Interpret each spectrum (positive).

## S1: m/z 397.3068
81.0708 [4] / 95.0860 [3] / 97.1017 [2] / 124.1124 [2] / 154.1233 [13] <C9H16NO+> / 170.1181 [4] <C9H16NO2+> / 171.1492 [6] <C9H19N2O+> / 209.2015 [6] <C13H25N2+ (C9H16O4 lost)> / 210.1855 [100] <C13H24NO+ (C9H17NO3 lost)> / 227.2119 [17] <C13H27N2O+ (C9H14O3 lost)> / 228.1950 [3] / 308.9639 [2] / 308.9992 [4] / 379.2969 [4] <C22H39N2O3+ (H2O lost)>
What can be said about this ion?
The ion is C22H41N2O4+. tR 4.9 min.

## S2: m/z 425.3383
90.9775 [7] / 154.1230 [18] <C9H16NO+> / 171.1498 [11] <C9H19N2O+> / 182.1544 [57] <C11H20NO+> / 196.1698 [26] <C12H22NO+> / 199.1810 [26] <C11H23N2O+> / 210.1855 [100] <C13H24NO+> / 213.1973 [7] <C12H25N2O+> / 227.2120 [25] <C13H27N2O+ (C11H18O3 lost)> / 325.2485 [6] / 389.3145 [11] / 407.3277 [9] <C24H43N2O3+ (H2O lost)> / 408.3113 [6] <C24H42NO4+ (NH3 lost)> / 425.3407 [8] <C24H45N2O4+ precursor>
Identity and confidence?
The ion is C24H45N2O4+. tR 5.1 min.

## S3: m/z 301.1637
107.0860 [15] <C8H11+ (C7H14O6 lost)> / 113.0602 [39] <C6H9O2+ (C9H16O4 lost)> / 121.1015 [50] <C9H13+ (C6H12O6 lost)> / 131.0862 [6] <C10H11+ (C5H14O6 lost)> / 135.0809 [13] <C9H11O+ (C6H14O5 lost)> / 149.0963 [100] <C10H13O+ (C5H12O5 lost)> / 163.0756 [13] <C10H11O2+ (C5H14O4 lost)> / 177.0912 [87] / 181.1220 [20] / 191.1069 [18] <C12H15O2+ (C3H10O4 lost)> / 209.1176 [62] <C12H17O3+ (C3H8O3 lost)> / 237.1128 [33] <C13H17O4+ (C2H8O2 lost)> / 241.1434 [23] / 269.1377 [8]
Annotation?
Likely formula C15H24O6 ([M+H]+, ion C15H25O6+). tR 5.3 min.

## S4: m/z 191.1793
79.0549 [8] <C6H7+ (C8H16 lost)> / 83.0862 [16] <C6H11+ (C8H12 lost)> / 91.0548 [17] <C7H7+ (C7H16 lost)> / 93.0705 [28] <C7H9+ (C7H14 lost)> / 95.0861 [5] <C7H11+ (C7H12 lost)> / 105.0704 [13] <C8H9+ (C6H14 lost)> / 107.0860 [55] <C8H11+ (C6H12 lost)> / 119.0859 [35] <C9H11+ (C5H12 lost)> / 120.0937 [7] / 121.1016 [34] <C9H13+ (C5H10 lost)> / 133.1016 [9] <C10H13+ (C4H10 lost)> / 135.1171 [100] <C10H15+ (C4H8 lost)> / 149.1328 [11] <C11H17+ (C3H6 lost)> / 191.1796 [15] <C14H23+ precursor>
Identity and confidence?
The ion is C14H23+. May be an in-source fragment. tR 5.3 min.

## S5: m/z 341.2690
89.0604 [100] / 95.0863 [8] <C7H11+> / 107.0859 [14] <C8H11+> / 114.0741 [5] / 133.0863 [59] / 135.1169 [26] <C10H15+> / 154.1229 [8] / 167.1069 [5] <C10H15O2+ (C10H22O2 lost)> / 171.1496 [6] / 174.1664 [5] / 191.1810 [5] <C14H23+ (C6H14O4 lost)> / 209.1906 [9] <C14H25O+ (C6H12O3 lost)> / 322.8093 [6] / 327.1260 [7]
Best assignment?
Likely formula C20H36O4 ([M+H]+, ion C20H37O4+). tR 5.4 min.

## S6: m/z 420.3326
83.0861 [11] <C6H11+> / 89.0603 [53] / 93.0705 [11] <C7H9+> / 95.0861 [24] <C7H11+> / 107.0860 [20] <C8H11+> / 109.1018 [18] <C8H13+> / 121.1015 [20] <C9H13+> / 133.0861 [28] / 135.1171 [77] <C10H15+> / 151.0967 [11] <C6H15O4+> / 153.1279 [16] <C10H17O+> / 177.1129 [8] / 191.1794 [20] <C14H23+> / 195.1230 [100] <C8H19O5+>
Which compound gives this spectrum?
Likely formula C22H42O6 ([M+NH4]+, ion C22H46NO6+). tR 5.4 min.

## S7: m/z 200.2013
88.0764 [18] <C4H10NO+ (C8H16 lost)> / 88.9690 [2] / 95.0860 [1] <C7H11+ (C5H15NO lost)> / 100.0761 [1] <C5H10NO+ (C7H16 lost)> / 102.0919 [10] <C5H12NO+ (C7H14 lost)> / 107.9509 [1] / 116.1074 [4] <C6H14NO+ (C6H12 lost)> / 117.9599 [1] / 128.9510 [13] / 135.9454 [4] / 146.9614 [3] / 153.9564 [1] / 158.9613 [4] / 200.2011 [100] <C12H26NO+ precursor>
What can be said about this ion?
Likely formula C12H25NO ([M+H]+, ion C12H26NO+). tR 5.7 min.
Candidates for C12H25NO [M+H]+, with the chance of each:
  Dodecanamide, CCCCCCCCCCCC(N)=O, p=9%
  N,N-Dimethyldecanamide, CCCCCCCCCC(=O)N(C)C, p=4%
  not listed, p=87%

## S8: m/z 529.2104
105.0340 [6] <C7H5O+ benzoyl> / 117.0703 [7] <C9H9+> / 122.0604 [4] <C7H8NO+ (*NC(=O)c1ccccc1)> / 142.0632 [1] / 238.1228 [25] <C16H16NO+ (*CC(Cc1ccccc1)NC(=O)c1ccccc1)> / 260.1047 [15] <C16H15NNaO+> / 292.0946 [100] <C16H15NNaO3+> / 529.2103 [41] <C32H30N2NaO4+ precursor>
What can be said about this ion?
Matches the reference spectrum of Asperphenamate. Formula C32H30N2O4, ion [M+Na]+, structure O=C(NC(COC(=O)C(Cc1ccccc1)NC(=O)c1ccccc1)Cc1ccccc1)c1ccccc1. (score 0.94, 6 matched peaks). tR 6.0 min.

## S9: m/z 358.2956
75.0448 [20] <C3H7O2+> / 95.0860 [11] <C7H11+> / 109.1016 [89] <C8H13+> / 137.0963 [13] <C9H13O+> / 139.1121 [14] <C9H15O+> / 154.1228 [60] <C9H16NO+> / 155.1068 [68] <C9H15O2+> / 156.1383 [18] <C9H18NO+> / 172.1335 [100] <C9H18NO2+ (C11H22O2 lost)> / 173.1175 [80] <C9H17O3+ (C11H23NO lost)> / 174.1493 [10] <C9H20NO2+ (C11H20O2 lost)> / 229.1438 [14] <C12H21O4+ (C8H19N lost)> / 246.1705 [10] <C12H24NO4+ (C8H16 lost)> / 317.1909 [14]
What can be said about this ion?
The ion is C20H40NO4+. tR 6.5 min.

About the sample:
MS platform: Q Exactive
Method: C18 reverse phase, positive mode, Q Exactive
Run type: blank
Dataset: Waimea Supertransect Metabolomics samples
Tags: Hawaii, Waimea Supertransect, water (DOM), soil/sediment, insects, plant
